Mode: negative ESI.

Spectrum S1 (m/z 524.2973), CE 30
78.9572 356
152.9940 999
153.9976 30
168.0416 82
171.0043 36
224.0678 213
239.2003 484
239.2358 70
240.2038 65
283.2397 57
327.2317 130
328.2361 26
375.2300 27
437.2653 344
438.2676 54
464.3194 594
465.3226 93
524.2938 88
Ion formula C24H47NO9P-; adduct and structure open. Class: Glycerophospholipids. Retention 693 s.
Assigned peaks: 524.2938 C24H47NO9P- precursor; 437.2653 C21H42O7P- (loss of C3H5NO2); 327.2317 C22H31O2-; 239.2358 C16H31O-; 239.2003 C15H27O2-; 224.0678 C7H15NO5P-; 168.0416 C4H11NO4P-; 152.9940 C3H6O5P-

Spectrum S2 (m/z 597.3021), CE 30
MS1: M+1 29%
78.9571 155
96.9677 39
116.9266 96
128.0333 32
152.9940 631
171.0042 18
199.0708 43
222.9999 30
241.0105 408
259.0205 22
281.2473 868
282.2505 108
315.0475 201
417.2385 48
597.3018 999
Fragments are those of a lysophosphatidylinositol. Mass fits LPI 18:1, C27H51O12P, as [M-H]-. The chain is known only by its carbons and double bonds. Retention 694 s.
Assigned peaks: 597.3018 C27H50O12P- precursor; 417.2385 C21H38O6P-; 315.0475 C9H16O10P-; 281.2473 C18H33O2-; 241.0105 C6H10O8P-; 152.9940 C3H6O5P-

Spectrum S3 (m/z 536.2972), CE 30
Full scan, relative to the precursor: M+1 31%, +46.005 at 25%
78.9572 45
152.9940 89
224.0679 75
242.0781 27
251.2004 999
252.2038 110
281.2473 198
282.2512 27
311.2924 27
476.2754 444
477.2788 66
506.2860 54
[M+HCOO]- of LPC 16:2, C24H46NO7P (rule-based lipid annotation). Retention 694 s.
Assigned peaks: 506.2860 C24H45NO8P- (loss of CH2O); 476.2754 C23H43NO7P- (loss of C2H4O2); 251.2004 C16H27O2-; 224.0679 C7H15NO5P-; 152.9940 C3H6O5P-

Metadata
Organism: Homo sapiens
Method: negative mode, HSS T3 reversed phase
Material: colorectal cancer cells
Time: 72 h pyruvate deprivation
Treatment: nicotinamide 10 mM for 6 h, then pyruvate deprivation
Strain: RKO
Genotype: SIRT3 knockdown (shSIRT3)
Title: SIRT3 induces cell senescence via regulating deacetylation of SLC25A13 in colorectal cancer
